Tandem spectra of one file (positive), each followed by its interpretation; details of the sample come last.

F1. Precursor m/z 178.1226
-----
55.0181  5.3 [C3H3O+]
58.0654  15.1 [C3H8N+]
73.0284  1.8
88.0215  12.3
91.0540  6.9 [C7H7+ loss of C4H9NO]
93.0697  1.0
95.0489  1.7 [C6H7O+ loss of C5H9N]
95.0854  3.0 [C7H11+ loss of C4H5NO]
102.9481  2.3
105.0698  2.7 [C8H9+ loss of C3H7NO]
107.0854  1.0
119.0491  32.1 [C8H7O+ loss of C3H9N]
119.0855  2.4 [C9H11+ loss of C2H5NO]
120.0526  1.8
121.1010  2.0 [C9H13+ loss of C2H3NO]
132.9587  1.9
133.0648  3.6 [C9H9O+ loss of C2H7N]
133.1012  1.8 [C10H13+ loss of CH3NO]
136.0868  2.2
137.0606  3.5
137.0710  1.5
137.0820  3.7
137.0954  2.5 [C9H13O+ loss of C2H3N]
137.9641  2.3
138.0549  2.6
138.0661  1.5
140.9510  1.7
141.9590  2.0
142.9668  1.7
147.0439  17.5
151.0752  1.6
155.9746  16.4
160.0754  2.1
161.0594  9.4
161.1324  2.5
178.1224  100.0 [precursor]
-----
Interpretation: Composition C11H16NO+; not identified further. RT 8.8 min.
Candidates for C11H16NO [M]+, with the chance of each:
- trimethyl(phenacyl)azanium, C[N+](C)(C)CC(=O)c1ccccc1: 29%
- (2-formylphenyl)methyl-trimethylazanium, C[N+](C)(C)Cc1ccccc1C=O: 6%
- not listed: 65%

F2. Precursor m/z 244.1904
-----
55.0545  24.2 [C4H7+]
57.0337  12.5 [C3H5O+]
57.0701  12.3 [C4H9+]
67.0543  18.0 [C5H7+]
69.0699  27.5 [C5H9+]
71.0855  8.2 [C5H11+]
79.0541  6.9 [C6H7+]
81.0698  57.3 [C6H9+]
83.0854  72.7 [C6H11+]
85.0647  8.5 [C5H9O+]
93.0698  17.2 [C7H9+]
95.0854  32.2 [C7H11+]
97.0647  13.0 [C6H9O+]
97.1011  99.5 [C7H13+]
99.0803  7.2 [C6H11O+]
107.0854  36.0 [C8H11+]
109.1011  10.1 [C8H13+]
111.0802  17.3 [C7H11O+]
111.1168  10.6 [C8H15+]
121.1010  31.8 [C9H13+]
123.1166  7.5 [C9H15+]
125.0959  55.1 [C8H13O+]
133.1011  7.1 [C10H13+]
135.1166  7.0 [C10H15+]
163.1479  93.5 [C12H19+ loss of CH7NO3]
164.1508  6.2
171.1016  7.7 [C9H15O3+ loss of C4H11N]
173.1325  10.0 [C13H17+ loss of H9NO3]
180.1744  23.3 [C12H22N+ loss of CH2O2 + H2O]
181.1585  77.6 [C12H21O+ loss of CH5NO2]
189.1119  47.3
198.1851  16.8 [C12H24NO+ loss of CH2O2]
209.1535  11.3 [C13H21O2+ loss of H2O + NH3]
226.1797  100.0 [C13H24NO2+ loss of H2O]
227.1638  6.9 [C13H23O3+ loss of NH3]
244.1870  16.2
-----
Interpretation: Composition C13H26NO3+; not identified further. RT 8.5 min.

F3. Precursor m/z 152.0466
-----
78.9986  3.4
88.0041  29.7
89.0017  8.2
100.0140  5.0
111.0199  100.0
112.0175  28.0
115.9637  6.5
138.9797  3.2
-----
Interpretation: Not annotated. RT 8.6 min.

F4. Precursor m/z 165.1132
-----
59.0606  6.1 [C2H7N2+]
83.0603  21.3 [C4H7N2+ loss of C4H6N2]
84.0443  3.1
107.0602  8.7 [C6H7N2+ loss of C2H6N2]
124.0868  100.0 [C6H10N3+ loss of C2H3N]
125.0708  4.7
125.0820  10.4 [C5H9N4+ loss of C3H4]
142.9667  6.7
148.0867  20.2 [C8H10N3+ loss of NH3]
165.1134  34.2 [precursor]
-----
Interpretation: Composition C8H13N4+; not identified further. RT 9.2 min.

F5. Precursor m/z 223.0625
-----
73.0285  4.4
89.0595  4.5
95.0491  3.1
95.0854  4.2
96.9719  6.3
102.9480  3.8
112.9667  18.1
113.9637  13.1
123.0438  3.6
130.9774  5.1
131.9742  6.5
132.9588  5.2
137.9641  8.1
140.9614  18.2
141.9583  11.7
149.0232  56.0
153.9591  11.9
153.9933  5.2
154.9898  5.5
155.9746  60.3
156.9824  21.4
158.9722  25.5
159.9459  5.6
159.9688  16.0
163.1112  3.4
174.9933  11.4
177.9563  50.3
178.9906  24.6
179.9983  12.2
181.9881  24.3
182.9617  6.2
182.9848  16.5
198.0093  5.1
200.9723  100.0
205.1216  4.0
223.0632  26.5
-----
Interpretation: No annotation. RT 8.5 min.

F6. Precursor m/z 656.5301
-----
57.0701  41.4 [C4H9+]
59.0493  13.8 [C3H7O+]
69.0698  3.6
71.0855  45.4 [C5H11+]
73.0647  7.9 [C4H9O+]
83.0854  5.4 [C6H11+]
85.1011  33.3 [C6H13+]
87.0440  6.5 [C4H7O2+]
89.0596  100.0
97.1011  7.5 [C7H13+]
99.1167  4.6 [C7H15+]
111.1167  5.2 [C8H15+]
117.0909  10.8 [C6H13O2+]
130.0862  8.4
133.0858  60.8
177.1119  20.4
221.1380  4.0
255.2683  3.0
313.3094  6.3 [C20H41O2+]
327.2008  5.1 [C14H31O8+]
357.3354  3.4
415.2527  4.4 [C18H39O10+]
639.5042  7.7 [C34H71O10+ loss of NH3]
656.5319  5.4 [precursor]
-----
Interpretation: Composition C34H74NO10+; not identified further. Class: Organooxygen compounds. RT 8.7 min.

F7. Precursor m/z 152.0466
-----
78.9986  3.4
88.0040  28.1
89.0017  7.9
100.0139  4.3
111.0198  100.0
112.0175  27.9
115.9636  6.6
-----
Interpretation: No confident match or formula. RT 9.2 min.

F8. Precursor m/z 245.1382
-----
55.0545  19.5 [C4H7+]
57.0338  15.6 [C3H5O+]
67.0543  14.6 [C5H7+]
69.0335  6.0 [C4H5O+]
69.0700  11.0 [C5H9+]
79.0542  6.8 [C6H7+]
81.0699  18.9 [C6H9+]
83.0854  36.0 [C6H11+]
85.0647  3.3
93.0699  7.3 [C7H9+]
95.0854  10.3
97.0648  3.3
97.1011  86.5 [C7H13+]
98.1045  5.0
107.0854  25.9 [C8H11+]
109.1012  6.6 [C8H13+]
111.0804  5.6 [C7H11O+]
121.1011  9.9 [C9H13+]
125.0960  97.9 [C8H13O+]
126.0992  4.1
135.0804  8.8 [C9H11O+]
143.1066  6.6
153.0908  8.1 [C9H13O2+ loss of C3H8O3]
163.1480  24.8
164.1512  4.6
171.1014  14.0 [C9H15O3+ loss of C3H6O2]
180.1741  6.6
181.1586  19.0
182.1625  4.5
189.1120  100.0 [C9H17O4+ loss of C3H4O]
190.1156  5.7
198.1848  4.2
226.1799  28.4
227.1275  7.7
227.1835  6.7
245.1379  99.4 [precursor]
-----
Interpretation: Level 3: related to the [M+H]+ ion of Diethyl 2-methyl-3-oxosuccinate, CCOC(=O)C(=O)C(C)C(=O)OCC, with +C3H6 (+42.0470 Da). So [M+H]+ of C12H20O5. The scaffold is a hypothesis. RT 8.6 min.

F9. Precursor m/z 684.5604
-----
57.0337  6.6 [C3H5O+]
57.0701  50.0 [C4H9+]
59.0494  50.8 [C3H7O+]
60.0445  3.0
69.0699  9.7 [C5H9+]
70.0123  8.0
71.0855  63.3 [C5H11+]
73.0647  10.4 [C4H9O+]
83.0855  10.0 [C6H11+]
85.1011  45.5 [C6H13+]
87.0440  15.5 [C4H7O2+]
89.0596  100.0
95.0855  7.2 [C7H11+]
97.1010  10.5 [C7H13+]
99.1169  3.3
101.0596  7.9 [C5H9O2+]
109.1009  6.9 [C8H13+]
111.1167  7.8 [C8H15+]
115.0752  7.4 [C6H11O2+]
117.0909  20.9 [C6H13O2+]
124.9997  10.4
125.0958  3.5
130.0860  10.1
133.0858  57.8
169.0254  7.4
171.1375  3.9
177.1119  18.6
185.1533  6.4 [C11H21O2+]
227.1999  3.8
228.2044  6.5
282.2780  3.2
312.2976  4.0
667.5311  3.9
-----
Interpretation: Composition C36H78NO10+; not identified further. Class: Organooxygen compounds. RT 9.4 min.

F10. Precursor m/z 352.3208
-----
55.0546  11.1 [C4H7+]
57.0701  27.8 [C4H9+]
67.0543  39.6 [C5H7+]
69.0699  16.5 [C5H9+]
71.0856  13.5 [C5H11+]
81.0698  58.4 [C6H9+]
83.0855  22.4 [C6H11+]
89.0594  4.8
93.0697  12.8 [C7H9+]
95.0855  70.7 [C7H11+]
97.0649  4.6 [C6H9O+]
97.1011  21.0 [C7H13+]
101.0597  4.6 [C5H9O2+]
107.0852  13.7 [C8H11+]
109.1010  43.0 [C8H13+]
121.1008  17.8 [C9H13+]
123.1167  30.4 [C9H15+]
133.1008  4.9 [C10H13+]
135.1165  11.8 [C10H15+]
137.1322  5.6 [C10H17+]
141.1274  5.0 [C9H17O+]
145.1006  4.1 [C11H13+]
149.1320  6.8 [C11H17+]
151.1475  4.4 [C11H19+]
161.1321  7.1 [C12H17+]
173.1331  4.4 [C13H17+]
195.1751  5.3 [C13H23O+]
223.1687  4.4 [C14H23O2+]
230.1397  6.5
306.9052  21.3
312.2926  4.2
312.3255  67.3
317.2828  7.0 [C22H37O+ loss of H2O + NH3]
335.2940  100.0 [C22H39O2+ loss of NH3]
336.2951  6.6
352.3221  30.2 [precursor]
-----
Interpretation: Composition C22H42NO2+; not identified further. RT 9.0 min.

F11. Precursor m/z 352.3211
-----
57.0701  7.4 [C4H9+]
67.0542  13.4 [C5H7+]
69.0698  6.4 [C5H9+]
71.0855  5.2 [C5H11+]
81.0698  21.3 [C6H9+]
83.0854  8.2 [C6H11+]
88.0756  4.3
95.0854  24.0 [C7H11+]
97.1012  5.2 [C7H13+]
109.1011  16.1 [C8H13+]
123.1165  7.0 [C9H15+]
135.1167  3.6
137.1324  4.9 [C10H17+]
141.1271  3.3
306.9047  5.7
312.3256  100.0
317.2830  3.5
335.2941  27.4 [C22H39O2+ loss of NH3]
352.3238  8.8 [precursor]
-----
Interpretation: Composition C22H42NO2+; not identified further. RT 9.4 min.

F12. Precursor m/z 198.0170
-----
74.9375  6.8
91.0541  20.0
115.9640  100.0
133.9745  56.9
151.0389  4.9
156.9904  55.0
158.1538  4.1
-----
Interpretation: Unassigned. RT 8.0 min.

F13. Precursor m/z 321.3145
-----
55.0545  10.2 [C4H7+]
57.0337  1.5 [C3H5O+]
57.0701  13.4 [C4H9+]
67.0543  11.6 [C5H7+]
69.0699  31.1 [C5H9+]
71.0491  2.0 [C4H7O+]
71.0855  10.0 [C5H11+]
79.0540  2.3 [C6H7+]
81.0698  24.7 [C6H9+]
83.0854  33.7 [C6H11+]
85.0647  2.7 [C5H9O+]
85.1010  5.2 [C6H13+]
93.0698  4.5 [C7H9+]
95.0854  28.4 [C7H11+]
97.0647  2.8 [C6H9O+]
97.1011  34.1 [C7H13+]
99.0804  2.9 [C6H11O+]
107.0854  4.9 [C8H11+]
109.1011  19.2 [C8H13+]
111.0804  3.1 [C7H11O+]
111.1167  17.1 [C8H15+]
113.0959  1.6 [C7H13O+]
121.1010  11.4 [C9H13+]
123.1166  11.2 [C9H15+]
125.0959  2.0 [C8H13O+]
125.1323  5.5 [C9H17+]
135.1167  13.0 [C10H15+]
137.1324  5.3 [C10H17+]
139.1116  1.6 [C9H15O+]
149.1323  8.7 [C11H17+]
151.1479  2.4 [C11H19+]
163.1480  3.6 [C12H19+]
177.1635  2.2 [C13H21+]
303.3042  21.1 [C22H39+ loss of H2O]
304.3071  2.6
321.3146  100.0 [precursor]
-----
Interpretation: Composition C22H41O+; not identified further. Class: Fatty Acyls. RT 9.2 min.

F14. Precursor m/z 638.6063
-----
57.0337  3.5
57.0701  27.5 [C4H9+]
59.0493  14.3 [C3H7O+]
69.0698  4.6 [C5H9+]
71.0855  24.4 [C5H11+]
73.0648  7.4 [C4H9O+]
83.0854  5.6 [C6H11+]
85.1012  11.8 [C6H13+]
89.0597  14.0
95.0854  3.7
97.1010  3.4
117.0907  4.3 [C6H13O2+]
124.9997  5.9
133.0856  7.6
157.1221  3.8
171.1377  12.4 [C10H19O2+]
185.1536  3.7
283.2628  100.0 [C18H35O2+]
284.2668  11.0
311.2940  95.1 [C20H39O2+]
312.2973  14.1
638.6072  50.5 [precursor]
-----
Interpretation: Composition C40H80NO4+; not identified further. RT 9.4 min.

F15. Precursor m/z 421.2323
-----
57.0701  2.1 [C4H9+]
71.0854  1.4 [C5H11+]
85.1011  1.3 [C6H13+]
89.0595  2.4 [C4H9O2+]
98.9841  1.3
141.0883  2.0 [C6H14NaO2+]
146.9816  26.5 [C2H5NaO4P+]
171.1385  2.7 [C10H19O2+]
188.0081  1.3
203.0441  5.3 [C6H13NaO4P+]
221.0546  10.1 [C6H15NaO5P+]
321.1433  26.7 [C12H27NaO6P+]
322.1476  2.5
421.2321  100.0 [precursor]
-----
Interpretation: C18H39NaO7P+; most likely C18H39O7P as [M+Na]+. No structure assigned. Class: Organic phosphoric acids and derivatives. RT 9.4 min.
Candidates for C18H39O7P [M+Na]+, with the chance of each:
- Tri(butoxyethyl)phosphate, CCCCOCCOP(=O)(OCCOCCCC)OCCOCCCC: 17%
- not listed: 83%

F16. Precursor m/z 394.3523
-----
57.0701  23.0 [C4H9+]
71.0855  26.1 [C5H11+]
81.0700  3.0
83.0854  3.1
85.1011  15.8 [C6H13+]
89.0596  100.0
95.0855  3.3
107.0701  8.9 [C4H11O3+]
130.0861  6.3
133.0858  47.2
151.0964  7.5 [C6H15O4+]
177.1121  10.7
195.1226  77.0 [C8H19O5+]
196.1259  3.9
377.3260  32.9 [C21H45O5+ loss of NH3]
378.3289  4.2
-----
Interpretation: C21H48NO5+; most likely C21H44O5 as [M+NH4]+. No structure assigned. RT 7.8 min.
Candidates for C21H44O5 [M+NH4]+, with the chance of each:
- 2-[2-[2-(2-tridecoxyethoxy)ethoxy]ethoxy]ethanol, CCCCCCCCCCCCCOCCOCCOCCOCCO: 30%
- 2-[2-[2-[2-(11-methyldodecoxy)ethoxy]ethoxy]ethoxy]ethanol, CC(C)CCCCCCCCCCOCCOCCOCCOCCO: 5%
- not listed: 65%

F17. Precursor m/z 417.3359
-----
57.0701  26.4 [C4H9+]
67.0542  13.1 [C5H7+]
69.0699  21.7 [C5H9+]
71.0855  31.7 [C5H11+]
81.0698  48.8 [C6H9+]
83.0854  29.3 [C6H11+]
93.0698  27.1 [C7H9+]
95.0854  61.9 [C7H11+]
97.1011  23.6 [C7H13+]
105.0698  16.4 [C8H9+]
107.0854  23.4 [C8H11+]
109.1011  27.3 [C8H13+]
111.1167  15.1 [C8H15+]
119.0854  13.0 [C9H11+]
121.1010  23.1 [C9H13+]
123.1167  14.2 [C9H15+]
131.0853  17.8 [C10H11+]
133.1010  22.2 [C10H13+]
135.1166  33.4 [C10H15+]
145.1010  26.6 [C11H13+]
147.1166  20.6 [C11H15+]
149.1324  15.9 [C11H17+]
159.1165  18.6 [C12H15+]
161.1322  13.3 [C12H17+]
173.0959  12.4 [C12H13O+]
191.1064  15.8 [C12H15O2+]
245.2260  14.7
247.2416  37.5
305.2470  21.6
339.3041  22.5
353.3197  26.6
357.3144  29.9
381.3149  46.2 [C27H41O+ loss of 2 H2O]
399.3253  89.2 [C27H43O2+ loss of H2O]
400.3285  16.6
417.3374  100.0 [precursor]
-----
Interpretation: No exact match. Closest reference: cholestan-6-oxo-3,5-diol (LMST01010126), CC(C)CCCC(C)C1CCC2C3CC(=O)C4(O)CC(O)CCC4(C)C3CCC12C ([M+H-H2O]+ 401.3414), shifted by +15.9949 (+O). That gives C27H45O3+. The scaffold is a hypothesis. RT 7.9 min.

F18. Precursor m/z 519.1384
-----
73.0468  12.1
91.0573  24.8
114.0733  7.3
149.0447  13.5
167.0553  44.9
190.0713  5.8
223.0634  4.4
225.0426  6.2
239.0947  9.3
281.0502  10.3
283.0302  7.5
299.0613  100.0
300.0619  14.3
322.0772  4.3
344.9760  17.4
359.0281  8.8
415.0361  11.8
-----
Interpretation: No annotation. RT 8.4 min.

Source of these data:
Source given for the study: built environment
Mass spectrometer: Q Exactive
Study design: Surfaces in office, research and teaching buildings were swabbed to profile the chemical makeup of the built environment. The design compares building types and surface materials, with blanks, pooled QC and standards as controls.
Surface location: elevatorFloor
Method: C18 positive ESI Q Exactive Plus
Extract: 50% ethanol
Material: linoleum surface swab
Setting: research building
Project: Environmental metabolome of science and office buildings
